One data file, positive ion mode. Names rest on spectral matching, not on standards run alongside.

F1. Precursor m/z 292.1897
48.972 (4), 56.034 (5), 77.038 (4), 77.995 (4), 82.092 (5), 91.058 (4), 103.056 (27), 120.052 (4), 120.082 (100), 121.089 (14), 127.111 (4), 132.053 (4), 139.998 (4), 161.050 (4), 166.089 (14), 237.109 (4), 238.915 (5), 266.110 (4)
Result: Level 3: C17H25NO3 | [M+H]+ | Phe-C8:0 or isomer | CCCCCCCC(=O)NC(Cc1ccccc1)C(=O)O. tR 412 s.
Peaks:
  103.056: C8H7+
  120.082: C8H10N+
  166.089: C9H12NO2+

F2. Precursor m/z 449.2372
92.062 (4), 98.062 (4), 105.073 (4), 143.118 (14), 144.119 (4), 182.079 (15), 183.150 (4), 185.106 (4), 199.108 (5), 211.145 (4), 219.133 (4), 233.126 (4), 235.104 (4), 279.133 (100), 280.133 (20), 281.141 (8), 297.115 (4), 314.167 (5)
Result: Ion C22H33N4O6+, likely [M+H]+ of C22H32N4O6; structure open. Class: Polypeptides. Confidence 0.92. tR 202 s.
Candidates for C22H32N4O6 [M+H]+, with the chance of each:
  CCC(C)C(NC(=O)CN)C(=O)N1CCCC1C(=O)NC(Cc1ccc(O)cc1)C(=O)O (in silico), p=0.17
  CC(N)C(=O)NC(C(=O)N1CCCC1C(=O)NC(Cc1ccc(O)cc1)C(=O)O)C(C)C (in silico), p=0.03
  CC(C)CC(NC(=O)CN)C(=O)N1CCCC1C(=O)NC(Cc1ccc(O)cc1)C(=O)O (in silico), p=0.03
  other, p=0.77
Peaks:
  98.062: C5H8NO+
  143.118: C7H15N2O+
  183.150: C10H19N2O+
  199.108: C9H15N2O3+
  233.126: C8H17N4O4+
  235.104: C7H15N4O5+
  280.133: C13H18N3O4+
  281.141: C15H21O5+
  314.167: C21H20N3+

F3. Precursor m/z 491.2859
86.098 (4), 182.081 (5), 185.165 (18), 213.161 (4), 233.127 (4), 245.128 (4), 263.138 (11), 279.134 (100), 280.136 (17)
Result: Ion C25H39N4O6+, likely [M+H]+ of C25H38N4O6; structure open. Confidence 0.97. tR 240 s.
Candidates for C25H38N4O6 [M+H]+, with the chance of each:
  CCC(C)C(NC(=O)C(N)C(C)C)C(=O)N1CCCC1C(=O)NC(Cc1ccc(O)cc1)C(=O)O (in silico), p=0.05
  CC(C)CC(N)C(=O)NC(C(=O)N1CCCC1C(=O)NC(Cc1ccc(O)cc1)C(=O)O)C(C)C (in silico), p=0.03
  CCC(C)C(N)C(=O)NC(C(=O)N1CCCC1C(=O)NC(Cc1ccc(O)cc1)C(=O)O)C(C)C (in silico), p=0.03
  CC(C)CC(NC(=O)C(N)C(C)C)C(=O)N1CCCC1C(=O)NC(Cc1ccc(O)cc1)C(=O)O (in silico), p=0.03
  other, p=0.86
Peaks:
  86.098: C5H12N+
  182.081: C9H12NO3+
  185.165: C10H21N2O+
  213.161: C11H21N2O2+

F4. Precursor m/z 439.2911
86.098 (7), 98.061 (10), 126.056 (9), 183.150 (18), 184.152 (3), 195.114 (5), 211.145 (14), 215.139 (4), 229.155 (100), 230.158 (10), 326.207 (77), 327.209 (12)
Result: Ion C22H39N4O5+, likely [M+H]+ of C22H38N4O5; structure open. Class: Polypeptides. Confidence 0.97. tR 259 s.
Candidates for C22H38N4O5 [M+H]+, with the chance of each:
  CC(C)CC(N)C(=O)N1CCCC1C(=O)N1CCCC1C(=O)NC(CC(C)C)C(=O)O, p=0.09
  CCC(C)C(N)C(=O)N1CCCC1C(=O)N1CCCC1C(=O)NC(CC(C)C)C(=O)O (in silico), p=0.07
  CCC(C)C(NC(=O)C1CCCN1C(=O)C1CCCN1C(=O)C(N)CC(C)C)C(=O)O (in silico), p=0.04
  CCC(C)C(N)C(=O)N1CCCC1C(=O)N1CCCC1C(=O)NC(C(=O)O)C(C)CC (in silico), p=0.04
  other, p=0.76
Peaks:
  86.098: C5H12N+
  98.061: C5H8NO+
  126.056: C6H8NO2+
  183.150: C10H19N2O+
  195.114: C10H15N2O2+
  211.145: C11H19N2O2+
  229.155: C11H21N2O3+
  326.207: C16H28N3O4+

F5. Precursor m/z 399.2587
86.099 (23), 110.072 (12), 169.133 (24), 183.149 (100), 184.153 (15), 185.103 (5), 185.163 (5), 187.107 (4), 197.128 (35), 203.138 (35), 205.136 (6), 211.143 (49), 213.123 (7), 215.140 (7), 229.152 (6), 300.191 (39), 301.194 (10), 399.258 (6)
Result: Ion C19H35N4O5+, likely [M+H]+ of C19H34N4O5; structure open. Class: Polypeptides. Confidence 0.96. tR 205 s.
Candidates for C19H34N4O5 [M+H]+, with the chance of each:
  CCC(C)C(NC(=O)C1CCCN1C(=O)C(N)C(C)C)C(=O)NC(C)C(=O)O (in silico), p=0.06
  CC(C)CC(NC(=O)C1CCCN1C(=O)C(N)C(C)C)C(=O)NC(C)C(=O)O (in silico), p=0.06
  other, p=0.88
Peaks:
  110.072: C5H8N3+
  169.133: C9H17N2O+
  183.149: C10H19N2O+
  185.103: C7H13N4O2+
  187.107: C8H15N2O3+
  197.128: C10H17N2O2+
  203.138: C9H19N2O3+
  205.136: C12H17N2O+
  213.123: C10H17N2O3+
  215.140: C10H19N2O3+
  300.191: C14H26N3O4+ loss of C5H9NO
  399.258: C19H35N4O5+ (precursor)

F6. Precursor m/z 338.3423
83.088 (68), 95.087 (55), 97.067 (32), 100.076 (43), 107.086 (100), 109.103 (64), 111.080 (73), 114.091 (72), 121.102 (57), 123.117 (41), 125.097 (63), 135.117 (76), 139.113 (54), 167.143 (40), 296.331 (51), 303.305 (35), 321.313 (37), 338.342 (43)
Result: Tentative: FA 22:1 amide (C22H43NO, [M+H]+). Double-bond position and branching are not determined. Belongs to fatty acid amide. tR 545 s.
Peaks:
  95.087: C7H11+
  100.076: C5H10NO+
  107.086: C8H11+
  109.103: C8H13+
  111.080: C7H11O+
  114.091: C6H12NO+
  121.102: C9H13+
  123.117: C9H15+
  125.097: C8H13O+
  135.117: C10H15+
  139.113: C9H15O+
  303.305: C22H39+ loss of H2O + NH3
  321.313: C22H41O+ loss of NH3
  338.342: C22H44NO+ (precursor)

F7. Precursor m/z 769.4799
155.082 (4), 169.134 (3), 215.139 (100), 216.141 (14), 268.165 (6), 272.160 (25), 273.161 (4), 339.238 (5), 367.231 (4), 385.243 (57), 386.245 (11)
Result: Composition C36H65N8O10+; not identified further. Class: Polypeptides. Confidence 0.99. tR 217 s.

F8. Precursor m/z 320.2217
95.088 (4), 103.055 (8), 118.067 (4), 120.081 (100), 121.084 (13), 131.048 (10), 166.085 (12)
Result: Neutral formula C19H29NO3 ([M+H]+); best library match Phe-C10:0, SMILES CCCCCCCCCC(=O)NC(Cc1ccccc1)C(=O)O. tR 448 s.
Peaks:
  103.055: C8H7+
  120.081: C8H10N+ phenylalanine immonium
  131.048: C9H7O+
  166.085: C9H12NO2+ (*NC(Cc1ccccc1)C(=O)O)

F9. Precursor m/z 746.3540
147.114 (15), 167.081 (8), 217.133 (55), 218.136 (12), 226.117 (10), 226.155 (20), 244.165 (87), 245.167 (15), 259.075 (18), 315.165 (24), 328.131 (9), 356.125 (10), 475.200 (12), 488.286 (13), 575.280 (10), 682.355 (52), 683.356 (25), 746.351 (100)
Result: Ion C35H52N7O9S+, likely [M+H]+ of C35H51N7O9S; structure open. Class: Polypeptides. Confidence 0.93. tR 235 s.
Candidates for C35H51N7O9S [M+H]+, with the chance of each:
  CS(=O)CCC(NC(=O)C1CCC(=O)N1)C(=O)N1CCCC1C(=O)NC(Cc1ccccc1)C(=O)N1CCCC1C(=O)NC(CCCCN)C(=O)O (in silico), p=0.20
  other, p=0.80
Peaks:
  147.114: C6H15N2O2+
  167.081: C8H11N2O2+
  217.133: C13H17N2O+
  226.155: C11H20N3O2+
  244.165: C11H22N3O3+
  746.351: C35H52N7O9S+ (precursor)

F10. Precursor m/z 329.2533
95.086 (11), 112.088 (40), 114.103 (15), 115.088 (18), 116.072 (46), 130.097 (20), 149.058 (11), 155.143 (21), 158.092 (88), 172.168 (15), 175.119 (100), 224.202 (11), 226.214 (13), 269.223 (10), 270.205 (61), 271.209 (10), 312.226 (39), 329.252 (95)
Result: C10:0 N-Acyl Arginine, C16H32N4O3, [M+H]+, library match (level 2). SMILES CCCCCCCCCC(=O)NC(CCCN=C(N)N)C(=O)O. tR 335 s.
Peaks:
  95.086: C7H11+
  112.088: C5H10N3+
  114.103: C5H12N3+
  115.088: C5H11N2O+
  116.072: C5H10NO2+
  130.097: C5H12N3O+
  155.143: C10H19O+ (*C(=O)CCCCCCCCC)
  158.092: C6H12N3O2+ (*C(CCCN=C(N)N)C(=O)O)
  175.119: C6H15N4O2+ (*NC(CCCN=C(N)N)C(=O)O)
  224.202: C14H26NO+
  269.223: C15H29N2O2+ loss of CH4N2O
  270.205: C15H28NO3+ (*CCCC(NC(=O)CCCCCCCCC)C(=O)O)
  312.226: C16H30N3O3+ loss of NH3
  329.252: C16H33N4O3+ (precursor)

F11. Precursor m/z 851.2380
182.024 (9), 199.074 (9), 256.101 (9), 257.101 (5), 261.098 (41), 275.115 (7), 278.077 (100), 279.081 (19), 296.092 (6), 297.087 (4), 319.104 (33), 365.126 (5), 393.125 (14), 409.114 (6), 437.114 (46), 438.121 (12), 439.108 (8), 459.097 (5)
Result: Composition C42H44N4NaO10S2+; not identified further. Class: Carboxylic acids and derivatives. Confidence 1.00. tR 379 s.
Candidates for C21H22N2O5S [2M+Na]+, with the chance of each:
  nafcillin, CCOc1ccc2ccccc2c1C(O)=NC1C(=O)N2C1SC(C)(C)C2C(=O)O, p=0.30
  CCOc1ccc2ccccc2c1NC(=O)C1C(=O)N2C1SC(C)(C)C2C(=O)O, p=0.23
  other, p=0.47

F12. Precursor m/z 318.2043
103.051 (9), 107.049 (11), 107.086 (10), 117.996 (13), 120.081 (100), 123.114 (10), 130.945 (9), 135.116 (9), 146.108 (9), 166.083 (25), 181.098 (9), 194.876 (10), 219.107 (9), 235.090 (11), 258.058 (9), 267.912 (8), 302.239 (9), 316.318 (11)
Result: Composition C19H28NO3+; not identified further. Class: Carboxylic acids and derivatives. Confidence 0.92. tR 431 s.
Peaks:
  107.049: C7H7O+
  107.086: C8H11+
  120.081: C8H10N+
  135.116: C10H15+

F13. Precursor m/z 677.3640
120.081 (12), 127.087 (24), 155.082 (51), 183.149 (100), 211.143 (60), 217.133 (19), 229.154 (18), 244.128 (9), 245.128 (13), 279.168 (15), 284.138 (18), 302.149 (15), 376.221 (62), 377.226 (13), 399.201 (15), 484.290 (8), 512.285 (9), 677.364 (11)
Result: Ion C36H49N6O7+, likely [M+H]+ of C36H48N6O7; structure open. Class: Polypeptides. Confidence 0.96. tR 320 s.
Peaks:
  120.081: C8H10N+
  127.087: C6H11N2O+
  155.082: C7H11N2O2+
  183.149: C10H19N2O+
  229.154: C11H21N2O3+
  245.128: C14H17N2O2+
  677.364: C36H49N6O7+ (precursor)

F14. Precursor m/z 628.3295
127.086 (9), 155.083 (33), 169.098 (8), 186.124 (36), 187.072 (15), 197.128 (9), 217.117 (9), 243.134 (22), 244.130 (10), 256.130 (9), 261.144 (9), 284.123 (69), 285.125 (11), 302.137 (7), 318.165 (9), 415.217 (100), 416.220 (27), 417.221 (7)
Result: Ion C27H46N7O10+, likely [M+H]+ of C27H45N7O10; structure open. Confidence 0.97. tR 238 s.
Candidates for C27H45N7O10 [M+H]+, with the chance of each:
  CCC(C)C(NC(=O)C(CCC(=O)O)NC(=O)CNC(=O)C1CCCN1C(=O)C(NC(=O)C(N)CC(N)=O)C(C)C)C(=O)O (in silico), p=0.08
  CC(C)CC(NC(=O)C(CCC(=O)O)NC(=O)CNC(=O)C1CCCN1C(=O)C(NC(=O)C(N)CC(N)=O)C(C)C)C(=O)O (in silico), p=0.03
  other, p=0.89
Peaks:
  127.086: C6H11N2O+
  155.083: C7H11N2O2+
  169.098: C8H13N2O2+
  186.124: C8H16N3O2+
  261.144: C11H21N2O5+

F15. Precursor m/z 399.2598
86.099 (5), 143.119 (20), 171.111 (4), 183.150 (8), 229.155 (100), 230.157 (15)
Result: Ion C19H35N4O5+, likely [M+H]+ of C19H34N4O5; structure open. Class: Polypeptides. Confidence 0.97. tR 232 s.
Peaks:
  143.119: C7H15N2O+
  183.150: C10H19N2O+
  229.155: C11H21N2O3+

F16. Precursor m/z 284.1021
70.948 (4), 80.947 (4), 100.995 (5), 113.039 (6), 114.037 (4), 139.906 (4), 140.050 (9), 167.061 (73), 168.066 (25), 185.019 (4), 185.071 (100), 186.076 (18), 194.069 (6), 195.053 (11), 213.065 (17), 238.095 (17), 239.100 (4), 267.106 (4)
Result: Ion C15H14N3O3+, likely [M+H]+ of C15H13N3O3; structure open. Class: Indoles and derivatives. Confidence 0.96. tR 359 s.
Candidates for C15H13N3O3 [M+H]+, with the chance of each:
  2-(9H-pyrido[3,4-b]indole-3-carbonylamino)propanoic acid, CC(NC(=O)c1cc2c(cn1)[nH]c1ccccc12)C(=O)O, p=0.51
  CC(NC(=O)c1nccc2c1[nH]c1ccccc12)C(=O)O (in silico), p=0.08
  other, p=0.41
Peaks:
  113.039: C9H5+
  140.050: C10H6N+
  167.061: C11H7N2+
  185.071: C11H9N2O+ loss of C4H5NO2
  213.065: C12H9N2O2+ loss of C3H5NO

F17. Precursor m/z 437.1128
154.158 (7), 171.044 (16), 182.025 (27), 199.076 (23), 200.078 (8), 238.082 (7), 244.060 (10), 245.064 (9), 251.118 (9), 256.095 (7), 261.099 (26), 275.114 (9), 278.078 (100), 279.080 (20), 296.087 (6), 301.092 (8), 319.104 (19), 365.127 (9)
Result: Composition C21H22N2NaO5S+; not identified further. Confidence 1.00. tR 377 s.
Peaks:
  245.064: C14H13O2S+
  261.099: C15H14N2NaO+
  278.078: C15H13NNaO3+
  301.092: C17H17O3S+

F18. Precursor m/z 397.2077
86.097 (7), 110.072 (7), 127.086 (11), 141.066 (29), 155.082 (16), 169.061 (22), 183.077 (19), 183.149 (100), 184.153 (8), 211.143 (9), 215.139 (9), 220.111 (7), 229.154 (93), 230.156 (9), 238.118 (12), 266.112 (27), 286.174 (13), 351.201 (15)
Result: Ion C18H29N4O6+, likely [M+H]+ of C18H28N4O6; structure open. Class: Polypeptides. Confidence 0.95. tR 224 s.
Candidates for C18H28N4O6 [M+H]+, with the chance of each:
  CCC(C)C(NC(=O)C1CCCN1C(=O)CNC(=O)C1CCC(=O)N1)C(=O)O (in silico), p=0.12
  CC(C)CC(NC(=O)C1CCCN1C(=O)CNC(=O)C1CCC(=O)N1)C(=O)O (in silico), p=0.06
  other, p=0.82
Peaks:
  86.097: C5H12N+
  110.072: C5H8N3+
  127.086: C6H11N2O+
  141.066: C6H9N2O2+
  155.082: C7H11N2O2+
  169.061: C7H9N2O3+
  183.077: C8H11N2O3+
  183.149: C10H19N2O+
  215.139: C10H19N2O3+
  229.154: C11H21N2O3+
  238.118: C11H16N3O3+
  266.112: C12H16N3O4+
  286.174: C13H24N3O4+
  351.201: C17H27N4O4+ loss of CH2O2

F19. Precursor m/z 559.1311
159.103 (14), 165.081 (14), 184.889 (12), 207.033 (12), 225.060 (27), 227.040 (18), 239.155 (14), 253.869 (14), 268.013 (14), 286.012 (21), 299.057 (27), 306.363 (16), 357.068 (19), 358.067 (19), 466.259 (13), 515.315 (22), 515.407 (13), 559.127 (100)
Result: Unassigned. tR 514 s.

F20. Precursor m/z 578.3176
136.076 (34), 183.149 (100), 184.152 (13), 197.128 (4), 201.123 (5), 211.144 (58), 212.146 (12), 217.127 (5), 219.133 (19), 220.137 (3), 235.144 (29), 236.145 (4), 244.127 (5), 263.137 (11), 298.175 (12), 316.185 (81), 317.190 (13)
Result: Ion C28H44N5O8+, likely [M+H]+ of C28H43N5O8; structure open. Confidence 0.96. tR 236 s.
Peaks:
  136.076: C8H10NO+
  183.149: C10H19N2O+
  201.123: C9H17N2O3+
  211.144: C11H19N2O2+
  235.144: C13H19N2O2+
  244.127: C5H18N5O6+

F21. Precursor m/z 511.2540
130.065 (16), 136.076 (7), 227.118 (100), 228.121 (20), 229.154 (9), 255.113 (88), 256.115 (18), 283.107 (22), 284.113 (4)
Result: Ion C27H35N4O6+, likely [M+H]+ of C27H34N4O6; structure open. Confidence 0.95. tR 331 s.
Peaks:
  130.065: C9H8N+
  136.076: C8H10NO+
  227.118: C14H15N2O+
  229.154: C11H21N2O3+

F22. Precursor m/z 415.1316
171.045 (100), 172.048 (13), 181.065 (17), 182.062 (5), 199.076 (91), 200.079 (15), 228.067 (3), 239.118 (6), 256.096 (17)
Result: [M+H]+, C21H22N2O5S, CCOc1ccc2ccccc2c1C(=O)NC1C(=O)N2C1SC(C)(C)C2C(=O)O, nafcillin [level 2]. Compound class: Carboxylic acids and derivatives. tR 376 s.
Peaks:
  182.062: C12H8NO+
  239.118: C15H15N2O+
  256.096: C15H14NO3+

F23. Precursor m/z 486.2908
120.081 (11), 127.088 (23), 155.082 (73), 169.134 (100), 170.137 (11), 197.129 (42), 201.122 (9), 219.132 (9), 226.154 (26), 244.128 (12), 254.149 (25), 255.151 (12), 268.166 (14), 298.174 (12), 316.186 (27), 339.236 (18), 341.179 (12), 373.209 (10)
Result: Ion C22H40N5O7+, likely [M+H]+ of C22H39N5O7; structure open. Class: Polypeptides. Confidence 0.93. tR 218 s.
Peaks:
  120.081: C8H10N+
  127.088: C6H11N2O+
  155.082: C7H11N2O2+
  169.134: C9H17N2O+
  197.129: C10H17N2O2+
  373.209: C16H29N4O6+

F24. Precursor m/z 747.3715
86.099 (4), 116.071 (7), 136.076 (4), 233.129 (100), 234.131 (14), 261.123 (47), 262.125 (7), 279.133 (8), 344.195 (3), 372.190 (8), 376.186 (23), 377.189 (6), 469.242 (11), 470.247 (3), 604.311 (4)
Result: Ion C39H51N6O9+, likely [M+H]+ of C39H50N6O9; structure open. Class: Polypeptides. Confidence 0.96. tR 324 s.
Peaks:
  116.071: C5H10NO2+
  136.076: C8H10NO+
  233.129: C13H17N2O2+

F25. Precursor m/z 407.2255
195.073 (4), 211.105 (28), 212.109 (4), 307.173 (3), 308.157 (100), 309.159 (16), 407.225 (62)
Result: Ion C18H32N4NaO5+, likely [M+Na]+ of C18H32N4O5; structure open. Class: Polypeptides. Confidence 0.99. tR 215 s.
Candidates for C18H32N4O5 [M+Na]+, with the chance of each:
  CCC(C)C(N)C(=O)NCC(=O)N1CCCC1C(=O)NC(C(=O)O)C(C)C (in silico), p=0.09
  CC(C)CC(N)C(=O)NCC(=O)N1CCCC1C(=O)NC(C(=O)O)C(C)C (in silico), p=0.07
  other, p=0.84
Peaks:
  308.157: C13H23N3NaO4+ loss of C5H9NO
  407.225: C18H32N4NaO5+ (precursor)

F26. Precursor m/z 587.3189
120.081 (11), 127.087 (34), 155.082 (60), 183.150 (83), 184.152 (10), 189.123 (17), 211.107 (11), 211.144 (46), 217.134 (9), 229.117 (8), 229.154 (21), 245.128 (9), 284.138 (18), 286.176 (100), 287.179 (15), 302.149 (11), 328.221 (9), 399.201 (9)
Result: Ion C29H43N6O7+, likely [M+H]+ of C29H42N6O7; structure open. Class: Polypeptides. Confidence 0.97. tR 277 s.
Candidates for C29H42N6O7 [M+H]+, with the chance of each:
  CC(C)CC(NC(=O)C1CCCN1C(=O)C(Cc1ccccc1)NC(=O)C1CCCN1C(=O)CN)C(=O)NCC(=O)O (in silico), p=0.13
  CCC(C)C(NC(=O)C1CCCN1C(=O)C(Cc1ccccc1)NC(=O)C1CCCN1C(=O)CN)C(=O)NCC(=O)O (in silico), p=0.06
  other, p=0.81
Peaks:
  120.081: C8H10N+
  127.087: C6H11N2O+
  155.082: C7H11N2O2+
  183.150: C10H19N2O+
  189.123: C8H17N2O3+
  211.144: C11H19N2O2+
  217.134: C13H17N2O+
  229.154: C11H21N2O3+

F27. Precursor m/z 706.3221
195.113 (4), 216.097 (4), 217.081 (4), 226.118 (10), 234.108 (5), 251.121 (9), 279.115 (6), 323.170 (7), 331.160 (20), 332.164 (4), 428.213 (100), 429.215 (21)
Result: Ion C32H48N7O9S+, likely [M+H]+ of C32H47N7O9S; structure open. Class: Polypeptides. Confidence 0.95. tR 227 s.
Candidates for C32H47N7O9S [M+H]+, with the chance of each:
  CSCCC(N)C(=O)NC(Cc1ccccc1)C(=O)N1CCCC1C(=O)N1CCCC1C(=O)NC(CCC(N)=O)C(=O)NC(CO)C(=O)O (in silico), p=0.19
  other, p=0.81

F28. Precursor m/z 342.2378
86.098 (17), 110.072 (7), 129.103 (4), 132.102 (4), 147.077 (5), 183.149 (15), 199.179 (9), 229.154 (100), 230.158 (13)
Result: Tentative: diprotin A (C17H31N3O4, [M+H]+), C(C)(CC)C(N)C(=O)N1CCCC1C(=O)NC(C(=O)O)C(C)CC, or a close isomer. Belongs to Organic acids and derivatives / Carboxylic acids and derivatives. tR 239 s.
Peaks:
  86.098: C5H12N+
  132.102: C6H14NO2+
  183.149: C10H19N2O+
  229.154: C11H21N2O3+

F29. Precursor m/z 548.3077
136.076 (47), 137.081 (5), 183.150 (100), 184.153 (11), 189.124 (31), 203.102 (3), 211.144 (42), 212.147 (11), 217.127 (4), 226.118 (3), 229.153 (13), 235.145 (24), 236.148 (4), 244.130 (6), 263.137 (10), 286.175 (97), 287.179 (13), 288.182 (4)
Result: Composition C27H42N5O7+; not identified further. Class: Polypeptides. Confidence 0.99. tR 244 s.
Peaks:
  136.076: C8H10NO+
  183.150: C10H19N2O+
  189.124: C8H17N2O3+
  211.144: C11H19N2O2+
  229.153: C11H21N2O3+
  235.145: C13H19N2O2+
  244.130: C10H18N3O4+

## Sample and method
Source: Staphylococcus aureus
MS platform: maxis
Preparation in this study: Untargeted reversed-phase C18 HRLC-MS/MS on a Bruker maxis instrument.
Medium: CA-MHB
Study: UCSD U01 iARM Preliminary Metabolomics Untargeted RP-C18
